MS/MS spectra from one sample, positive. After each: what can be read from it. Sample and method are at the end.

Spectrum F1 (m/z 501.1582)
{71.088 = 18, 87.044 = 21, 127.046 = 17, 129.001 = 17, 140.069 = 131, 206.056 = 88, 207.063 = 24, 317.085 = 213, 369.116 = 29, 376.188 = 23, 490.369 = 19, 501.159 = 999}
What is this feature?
C20H30NaO13+; most likely C20H30O13 as [M+Na]+. No structure assigned. Likely class: Organooxygen compounds. Observed at 0.6 min.
Fragment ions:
- 87.044 C4H7O2+
- 206.056 C9H11NaO4+•
- 207.063 C9H12NaO4+
- 317.085 C11H18NaO9+ (C9H12O4 lost)
- 369.116 C15H22NaO9+ (C5H8O4 lost)
- 501.159 C20H30NaO13+ (precursor)

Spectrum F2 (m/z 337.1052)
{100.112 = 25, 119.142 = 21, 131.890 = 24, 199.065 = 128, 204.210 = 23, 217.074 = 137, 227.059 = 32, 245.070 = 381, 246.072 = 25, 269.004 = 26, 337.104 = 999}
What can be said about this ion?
No annotation. Observed at 1.0 min.

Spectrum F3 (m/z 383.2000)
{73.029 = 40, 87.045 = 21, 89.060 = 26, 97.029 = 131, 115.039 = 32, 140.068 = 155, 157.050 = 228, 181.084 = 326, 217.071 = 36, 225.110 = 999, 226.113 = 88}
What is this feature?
No confident match or formula. Observed at 1.2 min.

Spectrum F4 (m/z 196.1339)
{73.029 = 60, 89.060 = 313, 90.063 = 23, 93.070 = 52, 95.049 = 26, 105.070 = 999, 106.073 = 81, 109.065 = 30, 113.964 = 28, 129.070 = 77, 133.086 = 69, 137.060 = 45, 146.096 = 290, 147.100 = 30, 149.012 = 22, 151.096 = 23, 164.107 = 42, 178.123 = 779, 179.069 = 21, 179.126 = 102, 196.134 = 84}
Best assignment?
Composition C11H18NO2+; not identified further. Observed at 1.3 min.
Fragment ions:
- 73.029 C3H5O2+ (C8H13N lost)
- 93.070 C7H9+ (C4H9NO2 lost)
- 105.070 C8H9+ (C3H9NO2 lost)
- 129.070 C10H9+ (CH9NO2 lost)
- 137.060 C8H9O2+ (C3H9N lost)
- 146.096 C10H12N+ (CH6O2 lost)
- 164.107 C10H14NO+ (CH4O lost)
- 178.123 C11H16NO+ (H2O lost)
- 196.134 C11H18NO2+ (precursor)

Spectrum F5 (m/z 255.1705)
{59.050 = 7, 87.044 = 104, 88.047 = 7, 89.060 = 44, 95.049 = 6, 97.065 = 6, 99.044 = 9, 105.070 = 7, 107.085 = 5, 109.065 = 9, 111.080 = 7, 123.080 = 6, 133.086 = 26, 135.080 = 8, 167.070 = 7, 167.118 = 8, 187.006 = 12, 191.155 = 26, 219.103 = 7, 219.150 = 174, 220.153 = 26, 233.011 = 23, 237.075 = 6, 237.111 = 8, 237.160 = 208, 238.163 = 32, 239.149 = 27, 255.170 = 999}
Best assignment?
Ion formula probably C13H23N2O3+. Observed at 1.7 min.
Fragment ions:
- 87.044 C4H7O2+ (C9H16N2O lost)
- 99.044 C5H7O2+ (C8H16N2O lost)
- 109.065 C7H9O+ (C6H14N2O2 lost)
- 135.080 C9H11O+ (C4H12N2O2 lost)
- 191.155 C12H19N2+ (CH2O2 + H2O lost)
- 219.150 C13H19N2O+ (2 H2O lost)
- 237.160 C13H21N2O2+ (H2O lost)
- 255.170 C13H23N2O3+ (precursor)

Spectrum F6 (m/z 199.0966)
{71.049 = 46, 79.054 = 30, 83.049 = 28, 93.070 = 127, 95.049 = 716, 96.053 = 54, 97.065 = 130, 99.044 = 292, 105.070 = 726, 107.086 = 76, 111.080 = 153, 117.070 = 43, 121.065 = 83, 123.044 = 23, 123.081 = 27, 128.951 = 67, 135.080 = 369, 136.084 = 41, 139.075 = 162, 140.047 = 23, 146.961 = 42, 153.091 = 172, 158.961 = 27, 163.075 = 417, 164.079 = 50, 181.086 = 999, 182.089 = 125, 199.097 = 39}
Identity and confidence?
Level 3: related to the [M+H]+ ion of a known compound, CC=CC(CC(=O)O)CC(=O)O, with +C2H2 (+26.0157 Da). Likely C10H14O4, observed as [M+H]+. The scaffold is a hypothesis. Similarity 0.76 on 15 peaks. Observed at 1.8 min.
Fragment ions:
- 79.054 C6H7+ (C4H8O4 lost)
- 95.049 C6H7O+ (C4H8O3 lost)
- 105.070 C8H9+ (C2H6O4 lost)
- 107.086 C8H11+ (C2H4O4 lost)
- 111.080 C7H11O+ (C3H4O3 lost)
- 117.070 C9H9+ (CH6O4 lost)
- 121.065 C8H9O+ (C2H6O3 lost)
- 123.044 C7H7O2+ (C3H8O2 lost)
- 135.080 C9H11O+ (CH2O2 + H2O lost)
- 139.075 C8H11O2+ (C2H4O2 lost)
- 153.091 C9H13O2+ (CH2O2 lost)
- 163.075 C10H11O2+ (2 H2O lost)
- 181.086 C10H13O3+ (H2O lost)
- 199.097 C10H15O4+ (precursor)

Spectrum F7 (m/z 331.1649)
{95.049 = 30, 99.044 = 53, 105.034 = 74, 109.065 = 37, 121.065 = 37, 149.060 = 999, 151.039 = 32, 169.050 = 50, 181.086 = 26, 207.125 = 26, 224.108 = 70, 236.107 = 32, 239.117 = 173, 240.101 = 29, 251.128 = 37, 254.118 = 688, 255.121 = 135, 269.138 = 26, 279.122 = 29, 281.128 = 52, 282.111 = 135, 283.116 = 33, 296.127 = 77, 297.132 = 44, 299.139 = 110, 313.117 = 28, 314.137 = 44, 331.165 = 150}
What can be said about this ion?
Composition C18H23N2O4+; not identified further. Observed at 1.8 min.
Fragment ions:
- 99.044 C5H7O2+
- 105.034 C7H5O+
- 149.060 C9H9O2+ (C9H14N2O2 lost)
- 169.050 C8H9O4+ (C10H14N2 lost)
- 224.108 C15H14NO+ (C3H9NO3 lost)
- 239.117 C15H15N2O+ (C3H8O3 lost)
- 254.118 C16H16NO2+ (C2H7NO2 lost)
- 281.128 C17H17N2O2+ (CH6O2 lost)
- 282.111 C17H16NO3+ (CH7NO lost)
- 296.127 C18H18NO3+ (H2O + NH3 lost)
- 299.139 C17H19N2O3+ (CH4O lost)
- 314.137 C18H20NO4+ (NH3 lost)
- 331.165 C18H23N2O4+ (precursor)

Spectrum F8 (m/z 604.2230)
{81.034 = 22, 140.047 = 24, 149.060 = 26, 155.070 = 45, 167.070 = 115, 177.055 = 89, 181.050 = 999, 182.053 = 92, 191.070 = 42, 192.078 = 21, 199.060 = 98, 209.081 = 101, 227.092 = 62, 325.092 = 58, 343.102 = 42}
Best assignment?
C26H38NO15+; most likely C26H34O15 as [M+NH4]+. No structure assigned. Observed at 1.8 min.
Fragment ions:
- 155.070 C8H11O3+
- 167.070 C9H11O3+
- 177.055 C10H9O3+
- 181.050 C9H9O4+
- 191.070 C11H11O3+
- 199.060 C9H11O5+
- 209.081 C11H13O4+
- 227.092 C11H15O5+
- 325.092 C15H17O8+
- 343.102 C15H19O9+
Chance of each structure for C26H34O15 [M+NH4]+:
- COc1cc(C(=O)OCC2OC(OC(CO)C(O)c3cc(OC)c(O)c(OC)c3)C(O)C(O)C2O)cc(OC)c1O, p=0.45
- COc1cc(C(=O)OCC2OC(Oc3c(OC)cc(C(O)C(O)CO)cc3OC)C(O)C(O)C2O)cc(OC)c1O (in silico), p=0.10
- not listed, p=0.45

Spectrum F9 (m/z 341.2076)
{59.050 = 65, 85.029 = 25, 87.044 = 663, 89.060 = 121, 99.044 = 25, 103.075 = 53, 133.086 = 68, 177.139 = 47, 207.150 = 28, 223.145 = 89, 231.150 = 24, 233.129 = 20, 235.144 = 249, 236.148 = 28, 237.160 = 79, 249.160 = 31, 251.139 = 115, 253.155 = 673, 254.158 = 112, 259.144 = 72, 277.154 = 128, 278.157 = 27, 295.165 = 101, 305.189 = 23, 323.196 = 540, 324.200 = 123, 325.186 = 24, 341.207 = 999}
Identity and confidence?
Best formula C17H28N2O5 as [M+H]+; not identified further. Observed at 1.9 min.
Fragment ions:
- 59.050 C3H7O+
- 87.044 C4H7O2+
- 103.075 C5H11O2+
- 177.139 C11H17N2+ (C6H12O5 lost)
- 207.150 C12H19N2O+ (C5H10O4 lost)
- 223.145 C12H19N2O2+ (C5H10O3 lost)
- 235.144 C13H19N2O2+ (C4H10O3 lost)
- 237.160 C13H21N2O2+ (C4H8O3 lost)
- 249.160 C14H21N2O2+ (C3H8O3 lost)
- 251.139 C13H19N2O3+ (C4H10O2 lost)
- 253.155 C13H21N2O3+ (C4H8O2 lost)
- 259.144 C15H19N2O2+ (C2H10O3 lost)
- 277.154 C15H21N2O3+ (C2H8O2 lost)
- 295.165 C15H23N2O4+ (C2H6O lost)
- 323.196 C17H27N2O4+ (H2O lost)
- 341.207 C17H29N2O5+ (precursor)

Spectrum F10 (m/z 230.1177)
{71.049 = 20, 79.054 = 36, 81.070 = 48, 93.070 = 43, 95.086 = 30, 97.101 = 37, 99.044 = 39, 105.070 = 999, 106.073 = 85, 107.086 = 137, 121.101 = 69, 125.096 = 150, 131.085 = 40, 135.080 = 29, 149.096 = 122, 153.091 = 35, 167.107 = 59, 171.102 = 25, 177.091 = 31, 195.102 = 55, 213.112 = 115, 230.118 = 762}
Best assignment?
Composition C14H16NO2+; not identified further. Observed at 2.1 min.
Fragment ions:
- 81.070 C6H9+ (C8H7NO2 lost)
- 93.070 C7H9+ (C7H7NO2 lost)
- 105.070 C8H9+ (C6H7NO2 lost)
- 107.086 C8H11+ (C6H5NO2 lost)
- 121.101 C9H13+ (C5H3NO2 lost)
- 125.096 C8H13O+ (C6H3NO lost)
- 149.096 C10H13O+ (C4H3NO lost)
- 230.118 C14H16NO2+ (precursor)

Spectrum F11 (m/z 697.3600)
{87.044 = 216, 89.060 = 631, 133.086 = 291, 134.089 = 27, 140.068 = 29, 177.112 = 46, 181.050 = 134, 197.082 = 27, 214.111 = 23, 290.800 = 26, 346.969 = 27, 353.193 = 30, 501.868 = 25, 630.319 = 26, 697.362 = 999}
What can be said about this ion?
C30H58NaO16+; most likely C30H58O16 as [M+Na]+. No structure assigned. This ion alone may not settle the call. Observed at 2.2 min.
Fragment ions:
- 87.044 C4H7O2+
- 89.060 C4H9O2+
- 133.086 C6H13O3+
- 177.112 C8H17O4+
- 181.050 C9H9O4+
- 197.082 C10H13O4+
- 697.362 C30H58NaO16+ (precursor)

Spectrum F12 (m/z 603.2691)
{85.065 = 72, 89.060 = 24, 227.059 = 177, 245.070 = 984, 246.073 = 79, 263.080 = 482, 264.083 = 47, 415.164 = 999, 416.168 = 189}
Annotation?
Unknown. Observed at 2.3 min.

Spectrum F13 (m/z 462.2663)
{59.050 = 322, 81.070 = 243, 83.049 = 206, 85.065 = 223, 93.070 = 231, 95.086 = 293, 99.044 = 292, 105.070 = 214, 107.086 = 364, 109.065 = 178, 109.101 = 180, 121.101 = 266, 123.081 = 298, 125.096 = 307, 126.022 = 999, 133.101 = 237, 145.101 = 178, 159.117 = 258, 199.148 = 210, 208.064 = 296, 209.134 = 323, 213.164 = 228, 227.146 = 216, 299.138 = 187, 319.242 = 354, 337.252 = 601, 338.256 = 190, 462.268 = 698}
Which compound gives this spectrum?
Ion formula probably C26H40NO4S+. Observed at 2.8 min.
Fragment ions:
- 59.050 C3H7O+
- 81.070 C6H9+
- 83.049 C5H7O+
- 85.065 C5H9O+
- 93.070 C7H9+
- 95.086 C7H11+
- 99.044 C5H7O2+
- 105.070 C8H9+
- 107.086 C8H11+
- 109.065 C7H9O+
- 109.101 C8H13+
- 121.101 C9H13+
- 123.081 C8H11O+
- 125.096 C8H13O+
- 126.022 C2H8NO3S+
- 133.101 C10H13+
- 145.101 C11H13+
- 159.117 C12H15+
- 199.148 C15H19+
- 208.064 C7H14NO4S+
- 209.134 C16H17+
- 213.164 C16H21+
- 227.146 C13H23OS+
- 319.242 C24H31+ (C2H9NO4S lost)
- 337.252 C24H33O+ (C2H7NO3S lost)
- 462.268 C26H40NO4S+ (precursor)

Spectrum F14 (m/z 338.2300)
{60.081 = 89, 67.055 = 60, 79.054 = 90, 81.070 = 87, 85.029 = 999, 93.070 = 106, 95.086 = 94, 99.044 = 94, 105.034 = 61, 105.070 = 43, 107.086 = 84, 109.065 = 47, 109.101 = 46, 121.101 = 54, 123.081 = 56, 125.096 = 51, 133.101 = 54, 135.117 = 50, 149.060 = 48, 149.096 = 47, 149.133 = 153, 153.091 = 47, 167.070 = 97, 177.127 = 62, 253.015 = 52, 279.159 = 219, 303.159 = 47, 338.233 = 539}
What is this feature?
Composition C19H32NO4+; not identified further. Observed at 2.9 min.
Fragment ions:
- 60.081 C3H10N+
- 67.055 C5H7+
- 79.054 C6H7+
- 81.070 C6H9+
- 85.029 C4H5O2+
- 93.070 C7H9+
- 95.086 C7H11+
- 99.044 C5H7O2+
- 105.034 C7H5O+
- 105.070 C8H9+
- 107.086 C8H11+
- 109.065 C7H9O+
- 109.101 C8H13+
- 121.101 C9H13+
- 123.081 C8H11O+
- 125.096 C8H13O+
- 133.101 C10H13+
- 135.117 C10H15+
- 149.060 C9H9O2+ (C10H23NO2 lost)
- 149.096 C10H13O+ (C9H19NO3 lost)
- 149.133 C11H17+ (C8H15NO4 lost)
- 153.091 C9H13O2+ (C10H19NO2 lost)
- 167.070 C9H11O3+ (C10H21NO lost)
- 177.127 C12H17O+ (C7H15NO3 lost)
- 279.159 C16H23O4+ (C3H9N lost)
- 338.233 C19H32NO4+ (precursor)

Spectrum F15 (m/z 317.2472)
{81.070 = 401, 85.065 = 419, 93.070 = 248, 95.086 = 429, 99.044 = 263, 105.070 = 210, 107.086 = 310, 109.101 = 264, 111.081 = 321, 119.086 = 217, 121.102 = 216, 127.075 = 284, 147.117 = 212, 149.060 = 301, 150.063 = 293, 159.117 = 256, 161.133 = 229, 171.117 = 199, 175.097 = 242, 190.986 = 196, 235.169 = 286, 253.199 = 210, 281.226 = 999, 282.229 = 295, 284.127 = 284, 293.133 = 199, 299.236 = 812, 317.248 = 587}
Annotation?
Composition C21H33O2+; not identified further. Observed at 2.9 min.
Fragment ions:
- 81.070 C6H9+
- 85.065 C5H9O+
- 93.070 C7H9+
- 95.086 C7H11+
- 99.044 C5H7O2+
- 105.070 C8H9+
- 107.086 C8H11+
- 109.101 C8H13+
- 111.081 C7H11O+
- 119.086 C9H11+ (C12H22O2 lost)
- 121.102 C9H13+ (C12H20O2 lost)
- 127.075 C7H11O2+ (C14H22 lost)
- 147.117 C11H15+ (C10H18O2 lost)
- 149.060 C9H9O2+ (C12H24 lost)
- 159.117 C12H15+ (C9H18O2 lost)
- 161.133 C12H17+ (C9H16O2 lost)
- 171.117 C13H15+ (C8H18O2 lost)
- 235.169 C15H23O2+ (C6H10 lost)
- 281.226 C21H29+ (2 H2O lost)
- 299.236 C21H31O+ (H2O lost)
- 317.248 C21H33O2+ (precursor)

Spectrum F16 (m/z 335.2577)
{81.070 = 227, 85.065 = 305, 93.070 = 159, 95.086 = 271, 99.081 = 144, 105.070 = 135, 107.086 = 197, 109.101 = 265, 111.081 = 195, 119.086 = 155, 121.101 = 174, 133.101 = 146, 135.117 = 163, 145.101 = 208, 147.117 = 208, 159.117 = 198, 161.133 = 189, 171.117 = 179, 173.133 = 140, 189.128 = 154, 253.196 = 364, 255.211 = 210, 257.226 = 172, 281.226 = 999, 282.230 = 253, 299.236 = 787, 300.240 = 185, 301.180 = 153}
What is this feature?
Composition C21H35O3+; not identified further. Observed at 2.9 min.
Fragment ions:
- 81.070 C6H9+
- 85.065 C5H9O+
- 93.070 C7H9+
- 95.086 C7H11+
- 99.081 C6H11O+
- 105.070 C8H9+
- 107.086 C8H11+
- 109.101 C8H13+
- 111.081 C7H11O+
- 119.086 C9H11+
- 121.101 C9H13+
- 133.101 C10H13+
- 135.117 C10H15+
- 145.101 C11H13+ (C10H22O3 lost)
- 147.117 C11H15+ (C10H20O3 lost)
- 159.117 C12H15+ (C9H20O3 lost)
- 161.133 C12H17+ (C9H18O3 lost)
- 171.117 C13H15+ (C8H20O3 lost)
- 173.133 C13H17+ (C8H18O3 lost)
- 189.128 C13H17O+ (C8H18O2 lost)
- 253.196 C19H25+ (C2H10O3 lost)
- 255.211 C19H27+ (C2H8O3 lost)
- 257.226 C19H29+ (C2H6O3 lost)
- 281.226 C21H29+ (3 H2O lost)
- 299.236 C21H31O+ (2 H2O lost)

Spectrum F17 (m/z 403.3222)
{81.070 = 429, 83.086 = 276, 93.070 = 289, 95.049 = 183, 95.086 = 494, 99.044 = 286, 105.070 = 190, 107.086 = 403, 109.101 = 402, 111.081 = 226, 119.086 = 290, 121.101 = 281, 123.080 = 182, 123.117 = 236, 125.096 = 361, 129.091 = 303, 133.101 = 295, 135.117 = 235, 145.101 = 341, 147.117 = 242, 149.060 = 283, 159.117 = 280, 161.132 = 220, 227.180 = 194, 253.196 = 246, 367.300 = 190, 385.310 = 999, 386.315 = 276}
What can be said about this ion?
Ion formula probably C26H43O3+. Observed at 3.2 min.
Fragment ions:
- 81.070 C6H9+
- 83.086 C6H11+
- 93.070 C7H9+
- 95.049 C6H7O+
- 95.086 C7H11+
- 99.044 C5H7O2+
- 105.070 C8H9+
- 107.086 C8H11+
- 109.101 C8H13+
- 111.081 C7H11O+
- 119.086 C9H11+
- 121.101 C9H13+
- 123.080 C8H11O+
- 123.117 C9H15+
- 125.096 C8H13O+
- 129.091 C7H13O2+
- 133.101 C10H13+
- 135.117 C10H15+
- 145.101 C11H13+
- 147.117 C11H15+
- 149.060 C9H9O2+
- 159.117 C12H15+
- 161.132 C12H17+
- 227.180 C17H23+ (C9H20O3 lost)
- 367.300 C26H39O+ (2 H2O lost)
- 385.310 C26H41O2+ (H2O lost)

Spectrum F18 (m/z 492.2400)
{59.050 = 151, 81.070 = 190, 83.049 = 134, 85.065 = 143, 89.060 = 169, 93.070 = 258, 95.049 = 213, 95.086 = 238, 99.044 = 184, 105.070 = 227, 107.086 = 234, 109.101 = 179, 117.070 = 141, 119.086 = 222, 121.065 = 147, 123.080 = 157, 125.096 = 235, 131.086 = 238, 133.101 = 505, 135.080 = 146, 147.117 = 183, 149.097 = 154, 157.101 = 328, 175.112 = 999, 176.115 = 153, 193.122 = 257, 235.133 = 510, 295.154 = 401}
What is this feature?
C22H38NO11+; most likely C22H34O11 as [M+NH4]+. No structure assigned. Observed at 3.2 min.
Fragment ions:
- 59.050 C3H7O+
- 81.070 C6H9+
- 83.049 C5H7O+
- 85.065 C5H9O+
- 89.060 C4H9O2+
- 93.070 C7H9+
- 95.049 C6H7O+
- 95.086 C7H11+
- 99.044 C5H7O2+
- 105.070 C8H9+
- 107.086 C8H11+
- 109.101 C8H13+
- 117.070 C9H9+
- 119.086 C9H11+
- 121.065 C8H9O+
- 123.080 C8H11O+
- 125.096 C8H13O+
- 131.086 C10H11+
- 133.101 C10H13+
- 135.080 C9H11O+
- 147.117 C11H15+
- 149.097 C10H13O+
- 157.101 C12H13+
- 175.112 C12H15O+
- 193.122 C12H17O2+
- 235.133 C14H19O3+
- 295.154 C16H23O5+ (C6H15NO6 lost)

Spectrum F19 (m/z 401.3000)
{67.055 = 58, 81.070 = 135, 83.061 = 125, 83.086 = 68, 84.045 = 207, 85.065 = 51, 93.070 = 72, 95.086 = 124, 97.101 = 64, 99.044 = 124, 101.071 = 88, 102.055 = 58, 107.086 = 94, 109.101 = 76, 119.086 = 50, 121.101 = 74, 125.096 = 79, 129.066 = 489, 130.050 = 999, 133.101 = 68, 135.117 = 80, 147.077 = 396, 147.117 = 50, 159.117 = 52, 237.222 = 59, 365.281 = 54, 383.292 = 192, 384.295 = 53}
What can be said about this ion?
C21H41N2O5+; most likely C21H40N2O5 as [M+H]+. No structure assigned. Likely class: Carboxylic acids and derivatives. Observed at 3.4 min.
Fragment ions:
- 67.055 C5H7+
- 81.070 C6H9+
- 83.061 C4H7N2+
- 83.086 C6H11+
- 84.045 C4H6NO+
- 85.065 C5H9O+
- 93.070 C7H9+
- 95.086 C7H11+
- 97.101 C7H13+
- 99.044 C5H7O2+
- 101.071 C4H9N2O+
- 102.055 C4H8NO2+
- 107.086 C8H11+
- 109.101 C8H13+
- 119.086 C9H11+
- 121.101 C9H13+
- 125.096 C8H13O+
- 129.066 C5H9N2O2+
- 130.050 C5H8NO3+
- 133.101 C10H13+
- 135.117 C10H15+
- 147.077 C5H11N2O3+
- 147.117 C11H15+
- 159.117 C12H15+
- 237.222 C16H29O+ (C5H12N2O4 lost)
- 365.281 C21H37N2O3+ (2 H2O lost)
- 383.292 C21H39N2O4+ (H2O lost)
Chance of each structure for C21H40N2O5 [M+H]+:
- CCCCCCCCC(O)CCCCCCC(=O)NC(CCC(N)=O)C(=O)O (in silico), p=0.09
- 3-hydroxyhexadecanoyl glutamine, CCCCCCCCCCCCCC(O)CC(=O)NC(CCC(N)=O)C(=O)O (in silico), p=0.07
- NC(=O)CCC(NC(=O)CCCCCCCCCCCCCCCO)C(=O)O (in silico), p=0.05
- not listed, p=0.79

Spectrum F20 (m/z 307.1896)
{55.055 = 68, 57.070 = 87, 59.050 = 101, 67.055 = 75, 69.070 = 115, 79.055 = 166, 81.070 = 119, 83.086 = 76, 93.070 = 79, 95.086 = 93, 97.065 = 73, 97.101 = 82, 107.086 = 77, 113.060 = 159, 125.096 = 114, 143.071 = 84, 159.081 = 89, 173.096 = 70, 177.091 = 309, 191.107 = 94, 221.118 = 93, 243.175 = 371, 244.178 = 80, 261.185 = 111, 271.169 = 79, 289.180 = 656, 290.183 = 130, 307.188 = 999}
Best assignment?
Not annotated. Observed at 3.5 min.

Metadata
Organism or sample type: Homo sapiens
Mass spectrometer: Q Exactive
Run details: time: day 6; method: C18 reverse phase, positive ESI, Q Exactive; extract: ethanol-water (9:1); material: feces
